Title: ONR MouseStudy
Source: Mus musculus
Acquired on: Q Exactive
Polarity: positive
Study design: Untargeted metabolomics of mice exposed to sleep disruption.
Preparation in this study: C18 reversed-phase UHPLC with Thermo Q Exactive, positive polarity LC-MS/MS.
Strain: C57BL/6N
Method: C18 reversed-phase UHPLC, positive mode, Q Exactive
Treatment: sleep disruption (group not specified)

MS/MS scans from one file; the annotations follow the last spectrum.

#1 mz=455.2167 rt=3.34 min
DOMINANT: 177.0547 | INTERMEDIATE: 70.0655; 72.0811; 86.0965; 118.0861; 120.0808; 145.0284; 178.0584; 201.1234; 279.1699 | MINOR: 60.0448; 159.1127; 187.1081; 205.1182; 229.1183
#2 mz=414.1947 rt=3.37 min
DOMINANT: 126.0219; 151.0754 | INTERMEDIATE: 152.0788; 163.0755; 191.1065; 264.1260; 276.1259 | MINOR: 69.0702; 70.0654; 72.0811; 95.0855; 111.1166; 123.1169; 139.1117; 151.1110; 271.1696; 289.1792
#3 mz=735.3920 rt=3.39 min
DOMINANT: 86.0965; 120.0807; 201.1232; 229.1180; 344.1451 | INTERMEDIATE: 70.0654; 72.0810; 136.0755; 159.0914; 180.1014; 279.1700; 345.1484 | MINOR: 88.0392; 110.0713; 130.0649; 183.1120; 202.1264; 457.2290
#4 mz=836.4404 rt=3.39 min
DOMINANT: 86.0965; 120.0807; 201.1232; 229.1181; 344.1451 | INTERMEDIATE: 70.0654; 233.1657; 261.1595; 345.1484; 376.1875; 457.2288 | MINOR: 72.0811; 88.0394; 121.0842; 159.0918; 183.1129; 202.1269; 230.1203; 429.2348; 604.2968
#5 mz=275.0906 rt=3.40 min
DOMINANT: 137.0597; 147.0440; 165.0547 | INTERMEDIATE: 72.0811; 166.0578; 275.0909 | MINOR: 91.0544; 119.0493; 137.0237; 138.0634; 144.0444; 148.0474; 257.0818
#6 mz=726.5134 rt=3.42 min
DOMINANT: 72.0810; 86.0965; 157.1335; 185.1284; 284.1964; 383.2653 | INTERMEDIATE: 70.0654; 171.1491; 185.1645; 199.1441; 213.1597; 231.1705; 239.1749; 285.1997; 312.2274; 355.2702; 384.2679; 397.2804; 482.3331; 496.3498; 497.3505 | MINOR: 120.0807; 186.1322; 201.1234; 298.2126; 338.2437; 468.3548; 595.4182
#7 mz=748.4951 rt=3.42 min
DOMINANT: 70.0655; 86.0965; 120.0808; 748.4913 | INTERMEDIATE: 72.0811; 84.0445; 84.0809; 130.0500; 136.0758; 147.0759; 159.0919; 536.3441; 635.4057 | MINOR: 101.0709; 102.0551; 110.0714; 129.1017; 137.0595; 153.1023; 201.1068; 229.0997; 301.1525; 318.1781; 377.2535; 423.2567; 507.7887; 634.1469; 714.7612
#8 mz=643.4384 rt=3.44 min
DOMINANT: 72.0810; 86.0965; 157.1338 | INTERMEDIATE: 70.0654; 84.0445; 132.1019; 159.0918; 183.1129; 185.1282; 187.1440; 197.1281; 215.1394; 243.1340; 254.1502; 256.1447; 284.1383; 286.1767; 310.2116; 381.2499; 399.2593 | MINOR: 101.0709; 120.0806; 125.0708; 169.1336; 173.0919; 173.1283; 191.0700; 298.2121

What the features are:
1 (455.2167): Likely formula C25H30N2O6 ([M+H]+, ion C25H31N2O6+). Likely class: Cinnamic acids and derivatives.
Annotated peaks: 60.0448 = C2H6NO+ | 70.0655 = C4H8N+ | 72.0811 = C4H10N+ | 86.0965 = C5H12N+ | 118.0861 = C5H12NO2+ | 120.0808 = C8H10N+ | 145.0284 = C9H5O2+ | 159.1127 = C7H15N2O2+ | 177.0547 = C10H9O3+ | 187.1081 = C8H15N2O3+ | 201.1234 = C9H17N2O3+ | 205.1182 = C8H17N2O4+ | 229.1183 = C10H17N2O4+ | 279.1699 = C15H23N2O3+
Structure candidates for C25H30N2O6 [M+H]+, most likely first: COc1cc(C=CC(=O)NCCCCCNC(=O)C=Cc2ccc(O)c(OC)c2)ccc1O (in silico) 0.14 | COc1cc(C=CC(=O)N(CCCCCN)C(=O)C=Cc2ccc(O)c(OC)c2)ccc1O (in silico) 0.03 | none of these 0.83
2 (414.1947): Likely formula C20H31NO6S ([M+H]+, ion C20H32NO6S+). Likely class: Benzopyrans.
Annotated peaks: 69.0702 = C5H9+ | 70.0654 = C4H8N+ | 72.0811 = C4H10N+ | 95.0855 = C7H11+ | 111.1166 = C8H15+ | 123.1169 = C9H15+ | 126.0219 = C2H8NO3S+ | 139.1117 = C9H15O+ | 151.0754 = C9H11O2+ | 151.1110 = C10H15O+ | 163.0755 = C10H11O2+ | 191.1065 = C12H15O2+ | 264.1260 = C11H22NO4S+ | 271.1696 = C18H23O2+ | 276.1259 = C12H22NO4S+ | 289.1792 = C18H25O3+
Structure candidates for C20H31NO6S [M+H]+, most likely first: Cc1c(O)cc2c(c1C)OC(C)(CCCC(C)C(=O)NCCS(=O)(=O)O)CC2 (in silico) 0.21 | none of these 0.79
3 (735.3920): Likely formula C35H54N6O11 ([M+H]+, ion C35H55N6O11+). Likely class: Polypeptides.
Annotated peaks: 70.0654 = C4H8N+ | 72.0810 = C4H10N+ | 86.0965 = C5H12N+ | 88.0392 = C3H6NO2+ | 110.0713 = C5H8N3+ | 120.0807 = C8H10N+ | 130.0649 = C9H8N+ | 136.0755 = C8H10NO+ | 159.0914 = C10H11N2+ | 180.1014 = C10H14NO2+ | 183.1120 = C9H15N2O2+ | 201.1232 = C9H17N2O3+ | 229.1180 = C10H17N2O4+ | 279.1700 = C15H23N2O3+ | 344.1451 = C14H22N3O7+ | 457.2290 = C20H33N4O8+
4 (836.4404): Likely formula C39H61N7O13 ([M+H]+, ion C39H62N7O13+). Likely class: Polypeptides.
Annotated peaks: 70.0654 = C4H8N+ | 72.0811 = C4H10N+ | 86.0965 = C5H12N+ | 88.0394 = C3H6NO2+ | 120.0807 = C8H10N+ | 159.0918 = C10H11N2+ | 183.1129 = C9H15N2O2+ | 201.1232 = C9H17N2O3+ | 229.1181 = C10H17N2O4+ | 233.1657 = C14H21N2O+ | 261.1595 = C15H21N2O2+
5 (275.0906): Likely formula C15H14O5 ([M+H]+, ion C15H15O5+). Likely class: Stilbenes.
Annotated peaks: 91.0544 = C7H7+ | 119.0493 = C8H7O+ | 137.0237 = C7H5O3+ | 137.0597 = C8H9O2+ | 147.0440 = C9H7O2+ | 165.0547 = C9H9O3+ | 257.0818 = C15H13O4+ (loss of H2O) | 275.0909 = C15H15O5+ precursor
Structure candidates for C15H14O5 [M+H]+, most likely first: 1,2-bis(3,4-dihydroxyphenyl)propan-1-one, CC(C(=O)c1ccc(O)c(O)c1)c1ccc(O)c(O)c1 0.17 | none of these 0.83
6 (726.5134): Likely formula C36H67N7O8 ([M+H]+, ion C36H68N7O8+). Likely class: Carboxylic acids and derivatives.
Annotated peaks: 70.0654 = C4H8N+ | 72.0810 = C4H10N+ | 86.0965 = C5H12N+ | 120.0807 = C8H10N+ | 157.1335 = C8H17N2O+ | 171.1491 = C9H19N2O+ | 185.1284 = C9H17N2O2+ | 185.1645 = C10H21N2O+ | 199.1441 = C10H19N2O2+ | 201.1234 = C9H17N2O3+ | 213.1597 = C11H21N2O2+ | 231.1705 = C11H23N2O3+ | 239.1749 = C13H23N2O2+ | 284.1964 = C14H26N3O3+ | 298.2126 = C15H28N3O3+ | 312.2274 = C16H30N3O3+ | 338.2437 = C18H32N3O3+ | 355.2702 = C18H35N4O3+ | 482.3331 = C24H44N5O5+ | 496.3498 = C25H46N5O5+
7 (748.4951): Likely formula C36H67N7O8 ([M+Na]+, ion C36H67N7NaO8+). Likely class: Carboxylic acids and derivatives. This ion alone may not settle the call.
Annotated peaks: 70.0655 = C4H8N+ | 72.0811 = C4H10N+ | 84.0445 = C4H6NO+ | 84.0809 = C5H10N+ | 86.0965 = C5H12N+ | 101.0709 = C4H9N2O+ | 102.0551 = C4H8NO2+ | 110.0714 = C5H8N3+ | 120.0808 = C8H10N+ | 129.1017 = C6H13N2O+ | 130.0500 = C5H8NO3+ | 136.0758 = C8H10NO+ | 137.0595 = C8H9O2+ | 147.0759 = C5H11N2O3+ | 153.1023 = C8H13N2O+ | 159.0919 = C10H11N2+ | 301.1525 = C15H22N2NaO3+ | 748.4913 = C36H67N7NaO8+ precursor
8 (643.4384): Likely formula C31H58N6O8 ([M+H]+, ion C31H59N6O8+). Likely class: Carboxylic acids and derivatives.
Annotated peaks: 70.0654 = C4H8N+ | 72.0810 = C4H10N+ | 84.0445 = C4H6NO+ | 86.0965 = C5H12N+ | 101.0709 = C4H9N2O+ | 120.0806 = C8H10N+ | 125.0708 = C6H9N2O+ | 132.1019 = C6H14NO2+ | 157.1338 = C8H17N2O+ | 159.0918 = C10H11N2+ | 169.1336 = C9H17N2O+ | 173.0919 = C7H13N2O3+ | 173.1283 = C8H17N2O2+ | 183.1129 = C9H15N2O2+ | 185.1282 = C9H17N2O2+ | 187.1440 = C9H19N2O2+ | 191.0700 = C11H11O3+ | 197.1281 = C10H17N2O2+ | 215.1394 = C10H19N2O3+ | 243.1340 = C11H19N2O4+ | 254.1502 = C12H20N3O3+ | 256.1447 = C15H18N3O+ | 286.1767 = C13H24N3O4+ | 298.2121 = C15H28N3O3+ | 310.2116 = C16H28N3O3+ | 399.2593 = C19H35N4O5+
